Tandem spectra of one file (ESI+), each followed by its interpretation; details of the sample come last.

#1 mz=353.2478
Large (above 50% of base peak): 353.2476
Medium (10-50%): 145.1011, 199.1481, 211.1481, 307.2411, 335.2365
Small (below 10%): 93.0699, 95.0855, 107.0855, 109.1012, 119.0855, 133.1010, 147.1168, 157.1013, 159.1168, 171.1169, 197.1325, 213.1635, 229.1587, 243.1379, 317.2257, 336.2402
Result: Ion formula C24H33O2+; adduct and structure open. Likely class: Steroids and steroid derivatives. Retention time: 4.8 min.
Peak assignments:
  353.2476 = C24H33O2+ (precursor)
  335.2365 = C24H31O+ (loss of H2O)
  317.2257 = C24H29+ (loss of 2 H2O)
  307.2411 = C23H31+ (loss of CH2O2)
  243.1379 = C16H19O2+
  229.1587 = C16H21O+
  213.1635 = C16H21+
  211.1481 = C16H19+
  199.1481 = C15H19+
  197.1325 = C15H17+
  171.1169 = C13H15+
  159.1168 = C12H15+
  157.1013 = C12H13+
  147.1168 = C11H15+
  145.1011 = C11H13+
  133.1010 = C10H13+
  119.0855 = C9H11+
  109.1012 = C8H13+
  107.0855 = C8H11+
  95.0855 = C7H11+
  93.0699 = C7H9+

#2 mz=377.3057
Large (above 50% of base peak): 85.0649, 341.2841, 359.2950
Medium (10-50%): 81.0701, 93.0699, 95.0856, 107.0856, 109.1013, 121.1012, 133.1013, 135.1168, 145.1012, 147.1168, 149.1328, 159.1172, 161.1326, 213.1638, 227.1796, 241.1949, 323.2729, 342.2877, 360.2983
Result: Ion formula C24H41O3+; adduct and structure open. Likely class: Steroids and steroid derivatives. Retention time: 4.8 min.
Peak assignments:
  359.2950 = C24H39O2+ (loss of H2O)
  341.2841 = C24H37O+ (loss of 2 H2O)
  323.2729 = C24H35+ (loss of 3 H2O)
  161.1326 = C12H17+
  159.1172 = C12H15+
  149.1328 = C11H17+
  147.1168 = C11H15+
  145.1012 = C11H13+
  135.1168 = C10H15+
  133.1013 = C10H13+
  109.1013 = C8H13+
  107.0856 = C8H11+
  95.0856 = C7H11+
  93.0699 = C7H9+
  85.0649 = C5H9O+
  81.0701 = C6H9+

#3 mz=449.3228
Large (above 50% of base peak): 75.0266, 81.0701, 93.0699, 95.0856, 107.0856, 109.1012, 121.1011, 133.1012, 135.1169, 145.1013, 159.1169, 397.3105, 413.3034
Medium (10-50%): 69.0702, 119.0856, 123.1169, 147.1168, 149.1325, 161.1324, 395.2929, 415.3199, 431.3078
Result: Ion formula C27H45O5+; adduct and structure open. Retention time: 4.9 min.
Peak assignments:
  413.3034 = C27H41O3+ (loss of 2 H2O)
  395.2929 = C27H39O2+ (loss of 3 H2O)
  161.1324 = C12H17+
  159.1169 = C12H15+
  149.1325 = C11H17+
  147.1168 = C11H15+
  145.1013 = C11H13+
  135.1169 = C10H15+
  133.1012 = C10H13+
  123.1169 = C9H15+
  119.0856 = C9H11+
  109.1012 = C8H13+
  107.0856 = C8H11+
  95.0856 = C7H11+
  93.0699 = C7H9+
  81.0701 = C6H9+
  69.0702 = C5H9+

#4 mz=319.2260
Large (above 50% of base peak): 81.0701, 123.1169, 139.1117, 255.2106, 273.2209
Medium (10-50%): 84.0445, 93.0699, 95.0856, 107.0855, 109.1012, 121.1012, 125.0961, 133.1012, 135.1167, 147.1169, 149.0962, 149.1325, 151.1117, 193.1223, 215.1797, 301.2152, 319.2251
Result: Ion formula C20H31O3+; adduct and structure open. Retention time: 4.9 min.
Peak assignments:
  319.2251 = C20H31O3+ (precursor)
  301.2152 = C20H29O2+ (loss of H2O)
  273.2209 = C19H29O+ (loss of CH2O2)
  255.2106 = C19H27+ (loss of CH2O2 + H2O)
  215.1797 = C16H23+
  193.1223 = C12H17O2+
  151.1117 = C10H15O+
  149.1325 = C11H17+
  149.0962 = C10H13O+
  147.1169 = C11H15+
  139.1117 = C9H15O+
  135.1167 = C10H15+
  133.1012 = C10H13+
  125.0961 = C8H13O+
  123.1169 = C9H15+
  109.1012 = C8H13+
  107.0855 = C8H11+
  95.0856 = C7H11+
  93.0699 = C7H9+
  81.0701 = C6H9+

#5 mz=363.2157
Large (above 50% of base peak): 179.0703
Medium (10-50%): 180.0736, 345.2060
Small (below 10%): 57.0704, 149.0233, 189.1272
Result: Likely formula C21H30O5 ([M+H]+, ion C21H31O5+). Retention time: 4.9 min.
Peak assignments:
  345.2060 = C21H29O4+ (loss of H2O)
  189.1272 = C13H17O+
  179.0703 = C10H11O3+
  149.0233 = C8H5O3+
  57.0704 = C4H9+

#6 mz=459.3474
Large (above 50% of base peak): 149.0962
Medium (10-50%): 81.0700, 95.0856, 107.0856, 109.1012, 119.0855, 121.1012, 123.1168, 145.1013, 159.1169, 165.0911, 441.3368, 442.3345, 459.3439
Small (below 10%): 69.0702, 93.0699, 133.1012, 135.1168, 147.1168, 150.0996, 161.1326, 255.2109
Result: Ion formula probably C29H47O4+. Retention time: 4.9 min.
Peak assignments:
  459.3439 = C29H47O4+ (precursor)
  441.3368 = C29H45O3+ (loss of H2O)
  255.2109 = C19H27+
  165.0911 = C10H13O2+
  161.1326 = C12H17+
  159.1169 = C12H15+
  149.0962 = C10H13O+
  147.1168 = C11H15+
  145.1013 = C11H13+
  135.1168 = C10H15+
  133.1012 = C10H13+
  123.1168 = C9H15+
  119.0855 = C9H11+
  109.1012 = C8H13+
  107.0856 = C8H11+
  95.0856 = C7H11+
  93.0699 = C7H9+
  81.0700 = C6H9+
  69.0702 = C5H9+

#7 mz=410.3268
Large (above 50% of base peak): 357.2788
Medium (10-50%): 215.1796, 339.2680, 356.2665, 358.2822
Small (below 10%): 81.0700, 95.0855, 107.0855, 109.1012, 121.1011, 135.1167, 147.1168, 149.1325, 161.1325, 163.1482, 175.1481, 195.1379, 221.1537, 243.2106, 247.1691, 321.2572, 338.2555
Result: Level 2: Deoxycholic acid | C24H40O4 | [M+NH4]+ | C1(O)CCC2(C)C(CCC3C2CC(O)C2(C)C(C(C)CCC(=O)O)CCC32)C1 Ambiguous: ChenoDeoxyCholic acid (CC(CCC(=O)O)C1CCC2C3C(O)CC4CC(O)CCC4(C)C3CCC12C) fits too. Retention time: 4.9 min.
Peak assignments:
  357.2788 = C24H37O2+ (loss of 2 H2O + NH3)
  339.2680 = C24H35O+ (loss of H9NO3)
  321.2572 = C24H33+ (loss of H11NO4)
  221.1537 = C14H21O2+
  215.1796 = C16H23+
  195.1379 = C12H19O2+
  175.1481 = C13H19+
  163.1482 = C12H19+
  161.1325 = C12H17+
  149.1325 = C11H17+
  147.1168 = C11H15+
  135.1167 = C10H15+
  109.1012 = C8H13+
  107.0855 = C8H11+
  95.0855 = C7H11+
  81.0700 = C6H9+

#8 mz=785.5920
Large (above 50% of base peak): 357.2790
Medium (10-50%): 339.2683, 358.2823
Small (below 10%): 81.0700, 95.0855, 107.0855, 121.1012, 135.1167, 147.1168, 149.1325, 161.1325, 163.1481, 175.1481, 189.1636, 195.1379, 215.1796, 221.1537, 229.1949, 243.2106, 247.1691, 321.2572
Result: Ion formula C48H81O8+; adduct and structure open. Likely class: Steroids and steroid derivatives. Retention time: 4.9 min.
Structure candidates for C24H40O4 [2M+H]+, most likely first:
  Deoxycholic acid, CC(CCC(=O)O)C1CCC2C3CCC4CC(O)CCC4(C)C3CC(O)C12C, p=0.30
  ChenoDeoxyCholic acid, CC(CCC(=O)O)C1CCC2C3C(O)CC4CC(O)CCC4(C)C3CCC12C, p=0.13
  Hyodeoxycholic acid, CC(CCC(=O)O)C1CCC2C3CC(O)C4CC(O)CCC4(C)C3CCC12C, p=0.05
  CC(CCC(=O)O)C1CCC2C3CCC4CC(O)CCC4(C)C3C(O)CC12C, p=0.04
  1beta,3alpha-Dihydroxy-5beta-cholan-24-oic Acid, CC(CCC(=O)O)C1CCC2C3CCC4CC(O)CC(O)C4(C)C3CCC12C, p=0.03
  none of these, p=0.45
Peak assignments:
  357.2790 = C24H37O2+
  339.2683 = C24H35O+
  321.2572 = C24H33+
  247.1691 = C16H23O2+
  243.2106 = C18H27+
  229.1949 = C17H25+
  221.1537 = C14H21O2+
  215.1796 = C16H23+
  195.1379 = C12H19O2+
  189.1636 = C14H21+
  175.1481 = C13H19+
  163.1481 = C12H19+
  161.1325 = C12H17+
  149.1325 = C11H17+
  147.1168 = C11H15+
  135.1167 = C10H15+
  107.0855 = C8H11+
  95.0855 = C7H11+
  81.0700 = C6H9+

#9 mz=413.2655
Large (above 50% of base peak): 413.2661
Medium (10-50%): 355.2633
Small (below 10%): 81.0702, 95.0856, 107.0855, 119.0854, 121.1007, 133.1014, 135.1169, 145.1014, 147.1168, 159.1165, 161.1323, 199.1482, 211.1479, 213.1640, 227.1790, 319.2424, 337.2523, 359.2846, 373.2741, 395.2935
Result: Ion formula C24H38NaO4+; adduct and structure open. Likely class: Steroids and steroid derivatives. Retention time: 5.0 min.
Peak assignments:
  413.2661 = C24H38NaO4+ (precursor)
  373.2741 = C24H37O3+ (loss of HNaO)
  355.2633 = C24H35O2+ (loss of H3NaO2)
  319.2424 = C24H31+ (loss of H7NaO4)
  227.1790 = C17H23+
  213.1640 = C16H21+
  211.1479 = C16H19+
  199.1482 = C15H19+
  161.1323 = C12H17+
  159.1165 = C12H15+
  147.1168 = C11H15+
  145.1014 = C11H13+
  135.1169 = C10H15+
  133.1014 = C10H13+
  119.0854 = C9H11+
  107.0855 = C8H11+
  95.0856 = C7H11+
  81.0702 = C6H9+

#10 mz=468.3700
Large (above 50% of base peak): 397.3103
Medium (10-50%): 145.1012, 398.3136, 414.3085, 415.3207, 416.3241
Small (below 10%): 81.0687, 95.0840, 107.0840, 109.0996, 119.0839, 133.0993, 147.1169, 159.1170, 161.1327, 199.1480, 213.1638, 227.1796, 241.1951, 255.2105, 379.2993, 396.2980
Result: Level 2: trihydroxycholestanoic acid | C27H46O5 | [M+NH4]+ | CC(CCCC(C)C1CCC2C3C(O)CC4CC(O)CCC4(C)C3CC(O)C12C)C(=O)O. Retention time: 5.0 min.
Peak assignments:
  415.3207 = C27H43O3+ (loss of 2 H2O + NH3)
  397.3103 = C27H41O2+ (loss of H9NO3)
  379.2993 = C27H39O+ (loss of H11NO4)
  255.2105 = C19H27+
  241.1951 = C18H25+
  227.1796 = C17H23+
  213.1638 = C16H21+
  199.1480 = C15H19+
  161.1327 = C12H17+
  159.1170 = C12H15+
  147.1169 = C11H15+
  145.1012 = C11H13+

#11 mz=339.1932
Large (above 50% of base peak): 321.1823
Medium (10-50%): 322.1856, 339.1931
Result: Ion formula C20H28NaO3+; adduct and structure open. Retention time: 5.0 min.
Peak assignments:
  339.1931 = C20H28NaO3+ (precursor)
  321.1823 = C20H26NaO2+ (loss of H2O)

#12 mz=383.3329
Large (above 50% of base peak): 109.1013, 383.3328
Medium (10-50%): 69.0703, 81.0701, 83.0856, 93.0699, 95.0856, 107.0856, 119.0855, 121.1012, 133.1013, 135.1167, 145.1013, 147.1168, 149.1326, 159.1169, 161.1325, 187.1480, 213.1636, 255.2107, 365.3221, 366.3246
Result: Ion formula C27H43O+; adduct and structure open. Likely class: Steroids and steroid derivatives. Retention time: 5.0 min.
Peak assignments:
  383.3328 = C27H43O+ (precursor)
  365.3221 = C27H41+ (loss of H2O)
  255.2107 = C19H27+
  213.1636 = C16H21+
  187.1480 = C14H19+
  161.1325 = C12H17+
  159.1169 = C12H15+
  149.1326 = C11H17+
  147.1168 = C11H15+
  145.1013 = C11H13+
  135.1167 = C10H15+
  133.1013 = C10H13+
  119.0855 = C9H11+
  109.1013 = C8H13+
  107.0856 = C8H11+
  95.0856 = C7H11+
  93.0699 = C7H9+
  83.0856 = C6H11+
  81.0701 = C6H9+
  69.0703 = C5H9+

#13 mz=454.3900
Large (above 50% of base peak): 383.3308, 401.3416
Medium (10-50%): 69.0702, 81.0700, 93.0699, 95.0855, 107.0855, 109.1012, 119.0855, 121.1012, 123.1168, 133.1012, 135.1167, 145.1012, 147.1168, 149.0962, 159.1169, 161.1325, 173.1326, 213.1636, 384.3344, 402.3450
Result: [M+NH4]+ of C27H48O4: 5beta-cholestane-3alpha,7alpha,12alpha,26-tetrol, CC(CO)CCCC(C)C1CCC2C3C(O)CC4CC(O)CCC4(C)C3CC(O)C12C, or an isomer much like it. Retention time: 5.1 min.
Structure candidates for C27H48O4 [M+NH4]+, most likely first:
  5beta-cholestane-3alpha,7alpha,12alpha,26-tetrol, CC(CO)CCCC(C)C1CCC2C3C(O)CC4CC(O)CCC4(C)C3CC(O)C12C, p=0.41
  5beta-Cholestane-3alpha,7alpha,12alpha,23-tetrol, CC(C)CC(O)CC(C)C1CCC2C3C(O)CC4CC(O)CCC4(C)C3CC(O)C12C, p=0.05
  Cholestane-3,7,12,25-tetrol, CC(CCCC(C)(C)O)C1CCC2C3C(O)CC4CC(O)CCC4(C)C3CC(O)C12C, p=0.04
  5alpha-Cholestane-3alpha,7alpha,16alpha,26-tetrol, CC(CO)CCCC(C)C1C(O)CC2C3C(O)CC4CC(O)CCC4(C)C3CCC21C, p=0.04
  5beta-cholestane-3alpha,7alpha,12alpha,24-tetrol, CC(C)C(O)CCC(C)C1CCC2C3C(O)CC4CC(O)CCC4(C)C3CC(O)C12C, p=0.03
  none of these, p=0.43
Peak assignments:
  401.3416 = C27H45O2+ (loss of 2 H2O + NH3)
  383.3308 = C27H43O+ (loss of H9NO3)
  213.1636 = C16H21+
  173.1326 = C13H17+
  161.1325 = C12H17+
  159.1169 = C12H15+
  149.0962 = C10H13O+
  147.1168 = C11H15+
  145.1012 = C11H13+
  135.1167 = C10H15+
  133.1012 = C10H13+
  123.1168 = C9H15+
  119.0855 = C9H11+
  109.1012 = C8H13+
  107.0855 = C8H11+
  95.0855 = C7H11+
  93.0699 = C7H9+
  81.0700 = C6H9+
  69.0702 = C5H9+

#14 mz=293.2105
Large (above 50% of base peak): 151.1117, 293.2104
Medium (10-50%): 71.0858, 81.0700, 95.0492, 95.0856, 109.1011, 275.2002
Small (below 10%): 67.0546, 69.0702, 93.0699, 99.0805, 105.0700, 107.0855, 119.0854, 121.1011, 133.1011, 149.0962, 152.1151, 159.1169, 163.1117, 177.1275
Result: Ion formula C18H29O3+; adduct and structure open. Retention time: 5.1 min.
Peak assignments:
  293.2104 = C18H29O3+ (precursor)
  275.2002 = C18H27O2+ (loss of H2O)
  177.1275 = C12H17O+
  163.1117 = C11H15O+
  159.1169 = C12H15+
  151.1117 = C10H15O+
  149.0962 = C10H13O+
  133.1011 = C10H13+
  119.0854 = C9H11+
  109.1011 = C8H13+
  107.0855 = C8H11+
  105.0700 = C8H9+
  99.0805 = C6H11O+
  95.0856 = C7H11+
  95.0492 = C6H7O+
  93.0699 = C7H9+
  81.0700 = C6H9+
  71.0858 = C5H11+
  69.0702 = C5H9+
  67.0546 = C5H7+

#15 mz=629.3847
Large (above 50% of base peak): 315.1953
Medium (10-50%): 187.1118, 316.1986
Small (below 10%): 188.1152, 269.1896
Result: Ion formula C40H53O6+; adduct and structure open. Retention time: 5.1 min.
Peak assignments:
  315.1953 = C20H27O3+
  269.1896 = C19H25O+
  187.1118 = C13H15O+

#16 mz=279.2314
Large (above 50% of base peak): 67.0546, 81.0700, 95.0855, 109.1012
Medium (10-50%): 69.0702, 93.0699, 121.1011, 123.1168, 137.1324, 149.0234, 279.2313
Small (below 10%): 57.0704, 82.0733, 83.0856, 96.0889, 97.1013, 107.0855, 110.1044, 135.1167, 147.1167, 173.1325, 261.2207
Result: Ion formula C18H31O2+; adduct and structure open. Likely class: Fatty Acyls. Retention time: 5.2 min.
Peak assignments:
  279.2313 = C18H31O2+ (precursor)
  261.2207 = C18H29O+ (loss of H2O)
  147.1167 = C11H15+
  137.1324 = C10H17+
  135.1167 = C10H15+
  123.1168 = C9H15+
  109.1012 = C8H13+
  107.0855 = C8H11+
  97.1013 = C7H13+
  95.0855 = C7H11+
  93.0699 = C7H9+
  83.0856 = C6H11+
  81.0700 = C6H9+
  69.0702 = C5H9+
  67.0546 = C5H7+
  57.0704 = C4H9+

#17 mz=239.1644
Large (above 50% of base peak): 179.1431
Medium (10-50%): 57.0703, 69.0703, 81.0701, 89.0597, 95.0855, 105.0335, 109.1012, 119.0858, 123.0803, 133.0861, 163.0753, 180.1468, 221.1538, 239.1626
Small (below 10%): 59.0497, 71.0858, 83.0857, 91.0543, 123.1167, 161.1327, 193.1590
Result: Ion formula C14H23O3+; adduct and structure open. Retention time: 5.2 min.
Peak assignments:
  239.1626 = C14H23O3+ (precursor)
  221.1538 = C14H21O2+ (loss of H2O)
  193.1590 = C13H21O+ (loss of CH2O2)
  179.1431 = C12H19O+ (loss of C2H4O2)
  161.1327 = C12H17+ (loss of C2H6O3)
  123.1167 = C9H15+
  123.0803 = C8H11O+
  119.0858 = C9H11+
  109.1012 = C8H13+
  105.0335 = C7H5O+
  95.0855 = C7H11+
  91.0543 = C7H7+
  83.0857 = C6H11+
  81.0701 = C6H9+
  71.0858 = C5H11+
  69.0703 = C5H9+
  59.0497 = C3H7O+
  57.0703 = C4H9+

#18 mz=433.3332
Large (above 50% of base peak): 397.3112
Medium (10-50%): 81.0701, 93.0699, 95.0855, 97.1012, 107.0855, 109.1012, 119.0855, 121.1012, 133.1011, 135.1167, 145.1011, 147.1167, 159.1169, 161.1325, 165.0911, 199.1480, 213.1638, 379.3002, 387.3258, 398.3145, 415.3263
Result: Ion formula C27H45O4+; adduct and structure open. Likely class: Steroids and steroid derivatives. Retention time: 5.2 min.
Peak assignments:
  397.3112 = C27H41O2+ (loss of 2 H2O)
  387.3258 = C26H43O2+ (loss of CH2O2)
  379.3002 = C27H39O+ (loss of 3 H2O)
  213.1638 = C16H21+
  199.1480 = C15H19+
  165.0911 = C10H13O2+
  161.1325 = C12H17+
  159.1169 = C12H15+
  147.1167 = C11H15+
  145.1011 = C11H13+
  135.1167 = C10H15+
  133.1011 = C10H13+
  119.0855 = C9H11+
  109.1012 = C8H13+
  107.0855 = C8H11+
  97.1012 = C7H13+
  95.0855 = C7H11+
  93.0699 = C7H9+
  81.0701 = C6H9+

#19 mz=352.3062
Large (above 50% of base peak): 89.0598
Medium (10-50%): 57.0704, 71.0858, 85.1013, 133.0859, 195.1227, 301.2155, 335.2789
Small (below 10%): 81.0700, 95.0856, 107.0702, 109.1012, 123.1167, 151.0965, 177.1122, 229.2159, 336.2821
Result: Likely formula C18H38O5 ([M+NH4]+, ion C18H42NO5+). Likely class: Organooxygen compounds. Retention time: 5.2 min.
Structure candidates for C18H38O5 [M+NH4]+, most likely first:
  2-[2-[2-(2-decoxyethoxy)ethoxy]ethoxy]ethanol, CCCCCCCCCCOCCOCCOCCOCCO, p=0.37
  2-[2-[2-[2-(8-methylnonoxy)ethoxy]ethoxy]ethoxy]ethanol, CC(C)CCCCCCCOCCOCCOCCOCCO, p=0.05
  none of these, p=0.58
Peak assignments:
  335.2789 = C18H39O5+ (loss of NH3)
  195.1227 = C8H19O5+
  151.0965 = C6H15O4+
  123.1167 = C9H15+
  109.1012 = C8H13+
  107.0702 = C4H11O3+
  95.0856 = C7H11+
  85.1013 = C6H13+
  81.0700 = C6H9+
  71.0858 = C5H11+
  57.0704 = C4H9+

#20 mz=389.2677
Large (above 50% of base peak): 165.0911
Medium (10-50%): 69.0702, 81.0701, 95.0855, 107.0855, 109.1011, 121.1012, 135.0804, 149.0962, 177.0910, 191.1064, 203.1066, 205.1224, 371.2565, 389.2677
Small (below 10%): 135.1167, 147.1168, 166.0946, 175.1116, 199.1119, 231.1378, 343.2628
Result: Ion formula C24H37O4+; adduct and structure open. Likely class: Prenol lipids. Retention time: 5.2 min.
Peak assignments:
  389.2677 = C24H37O4+ (precursor)
  371.2565 = C24H35O3+ (loss of H2O)
  343.2628 = C23H35O2+ (loss of CH2O2)
  231.1378 = C15H19O2+
  205.1224 = C13H17O2+
  203.1066 = C13H15O2+
  199.1119 = C14H15O+
  191.1064 = C12H15O2+
  177.0910 = C11H13O2+
  175.1116 = C12H15O+
  165.0911 = C10H13O2+
  149.0962 = C10H13O+
  147.1168 = C11H15+
  135.1167 = C10H15+
  135.0804 = C9H11O+
  109.1011 = C8H13+
  107.0855 = C8H11+
  95.0855 = C7H11+
  81.0701 = C6H9+
  69.0702 = C5H9+

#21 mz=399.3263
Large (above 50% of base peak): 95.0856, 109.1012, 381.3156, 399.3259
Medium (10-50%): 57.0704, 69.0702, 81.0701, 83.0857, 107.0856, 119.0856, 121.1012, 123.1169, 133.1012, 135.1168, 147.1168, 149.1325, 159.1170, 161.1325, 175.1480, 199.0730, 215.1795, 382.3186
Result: Ion formula C27H43O2+; adduct and structure open. Likely class: Steroids and steroid derivatives. Retention time: 5.2 min.
Structure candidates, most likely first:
  3-hydroxy-5-cholestenoic acid, CC(CCCC(C)C1CCC2C3CC=C4CC(O)CCC4(C)C3CCC12C)C(=O)O as [M+H-H2O]+, p=0.13
  C=C1CCCCC1=CC=C1CCCC2(C)C1CCC2C(C)CCCC(C)C(=O)O as [M+H]+, p=0.08
  CC(CCCC(C)C1CCC2C3=CC=C4CCCCC4(C)C3CCC21C)C(=O)O as [M+H]+ (in silico), p=0.03
  none of these, p=0.76
Peak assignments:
  399.3259 = C27H43O2+ (precursor)
  381.3156 = C27H41O+ (loss of H2O)
  215.1795 = C16H23+
  175.1480 = C13H19+
  161.1325 = C12H17+
  159.1170 = C12H15+
  149.1325 = C11H17+
  147.1168 = C11H15+
  135.1168 = C10H15+
  133.1012 = C10H13+
  123.1169 = C9H15+
  119.0856 = C9H11+
  109.1012 = C8H13+
  107.0856 = C8H11+
  95.0856 = C7H11+
  83.0857 = C6H11+
  81.0701 = C6H9+
  69.0702 = C5H9+
  57.0704 = C4H9+

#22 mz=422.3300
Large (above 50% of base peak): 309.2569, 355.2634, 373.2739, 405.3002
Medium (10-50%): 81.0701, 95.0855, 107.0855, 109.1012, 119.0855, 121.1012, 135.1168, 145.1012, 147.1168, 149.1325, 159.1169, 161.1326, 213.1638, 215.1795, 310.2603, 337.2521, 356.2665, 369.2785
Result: [M+NH4]+ of C25H40O4: methyl (3alpha)-3-hydroxy-12-oxocholan-24-oate, COC(=O)CCC(C)C1CCC2C3CCC4CC(O)CCC4(C)C3CC(=O)C12C, or an isomer much like it. Likely class: Steroids and steroid derivatives. Retention time: 5.2 min.
Structure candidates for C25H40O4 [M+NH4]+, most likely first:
  methyl (3alpha)-3-hydroxy-12-oxocholan-24-oate, COC(=O)CCC(C)C1CCC2C3CCC4CC(O)CCC4(C)C3CC(=O)C12C, p=0.35
  COC1CCC2(C)C(CCC3C2CC(=O)C2(C)C(C(C)CCC(=O)O)CCC32)C1, p=0.09
  COC(=O)CCC(C)C1CCC2C3CCC4CCCCC4(C)C3C(O)C(=O)C12C, p=0.03
  none of these, p=0.53
Peak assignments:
  405.3002 = C25H41O4+ (loss of NH3)
  373.2739 = C24H37O3+ (loss of CH7NO)
  369.2785 = C25H37O2+ (loss of 2 H2O + NH3)
  355.2634 = C24H35O2+ (loss of CH9NO2)
  337.2521 = C24H33O+ (loss of CH11NO3)
  309.2569 = C23H33+
  215.1795 = C16H23+
  213.1638 = C16H21+
  161.1326 = C12H17+
  159.1169 = C12H15+
  149.1325 = C11H17+
  147.1168 = C11H15+
  145.1012 = C11H13+
  135.1168 = C10H15+
  119.0855 = C9H11+
  109.1012 = C8H13+
  107.0855 = C8H11+
  95.0855 = C7H11+
  81.0701 = C6H9+

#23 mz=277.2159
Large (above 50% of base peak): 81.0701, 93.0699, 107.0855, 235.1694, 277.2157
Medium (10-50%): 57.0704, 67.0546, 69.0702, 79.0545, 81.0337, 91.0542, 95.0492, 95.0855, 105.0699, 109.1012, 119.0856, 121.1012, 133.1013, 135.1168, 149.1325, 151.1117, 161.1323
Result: Ion formula C18H29O2+; adduct and structure open. Retention time: 5.3 min.
Peak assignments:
  277.2157 = C18H29O2+ (precursor)
  235.1694 = C15H23O2+ (loss of C3H6)
  161.1323 = C12H17+
  151.1117 = C10H15O+
  149.1325 = C11H17+
  135.1168 = C10H15+
  133.1013 = C10H13+
  119.0856 = C9H11+
  109.1012 = C8H13+
  107.0855 = C8H11+
  105.0699 = C8H9+
  95.0855 = C7H11+
  95.0492 = C6H7O+
  93.0699 = C7H9+
  91.0542 = C7H7+
  81.0701 = C6H9+
  81.0337 = C5H5O+
  79.0545 = C6H7+
  69.0702 = C5H9+
  67.0546 = C5H7+
  57.0704 = C4H9+

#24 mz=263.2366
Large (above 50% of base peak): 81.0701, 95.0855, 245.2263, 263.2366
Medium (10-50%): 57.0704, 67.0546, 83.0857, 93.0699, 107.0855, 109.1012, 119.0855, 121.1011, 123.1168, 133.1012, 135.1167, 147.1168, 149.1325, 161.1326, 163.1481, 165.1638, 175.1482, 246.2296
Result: Ion formula C18H31O+; adduct and structure open. Likely class: Fatty Acyls. Retention time: 5.3 min.
Peak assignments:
  263.2366 = C18H31O+ (precursor)
  245.2263 = C18H29+ (loss of H2O)
  175.1482 = C13H19+ (loss of C5H12O)
  165.1638 = C12H21+ (loss of C6H10O)
  163.1481 = C12H19+
  161.1326 = C12H17+
  149.1325 = C11H17+
  147.1168 = C11H15+
  135.1167 = C10H15+
  133.1012 = C10H13+
  123.1168 = C9H15+
  119.0855 = C9H11+
  109.1012 = C8H13+
  107.0855 = C8H11+
  95.0855 = C7H11+
  93.0699 = C7H9+
  83.0857 = C6H11+
  81.0701 = C6H9+
  67.0546 = C5H7+
  57.0704 = C4H9+

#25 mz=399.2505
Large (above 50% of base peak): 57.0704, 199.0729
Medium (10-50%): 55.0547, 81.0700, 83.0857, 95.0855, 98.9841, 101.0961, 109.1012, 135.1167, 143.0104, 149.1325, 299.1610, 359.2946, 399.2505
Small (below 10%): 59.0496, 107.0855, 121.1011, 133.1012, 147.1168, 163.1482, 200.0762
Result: Best structure, with high confidence: Tri(butoxyethyl)phosphate, CCCCOCCOP(=O)(OCCOCCCC)OCCOCCCC (C18H39O7P, [M+H]+). Likely class: Organic phosphoric acids and derivatives. Retention time: 5.3 min.
Structure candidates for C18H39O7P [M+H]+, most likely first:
  Tri(butoxyethyl)phosphate, CCCCOCCOP(=O)(OCCOCCCC)OCCOCCCC, p=0.92
  none of these, p=0.08
Peak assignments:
  399.2505 = C18H40O7P+ (precursor)
  299.1610 = C12H28O6P+ (piece *OP(=O)(OCCOCCCC)OCCOCCCC)
  199.0729 = C6H16O5P+
  163.1482 = C12H19+
  149.1325 = C11H17+
  147.1168 = C11H15+
  143.0104 = C2H8O5P+
  135.1167 = C10H15+
  133.1012 = C10H13+
  109.1012 = C8H13+
  107.0855 = C8H11+
  101.0961 = C6H13O+ (piece *CCOCCCC)
  98.9841 = H4O4P+
  95.0855 = C7H11+
  83.0857 = C6H11+
  81.0700 = C6H9+
  59.0496 = C3H7O+
  57.0704 = C4H9+ (piece *CCCC)
  55.0547 = C4H7+

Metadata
Organism: Rattus norvegicus
Mass spectrometer: Q Exactive
Sample: material: feces
Dataset: ONR RatStudy
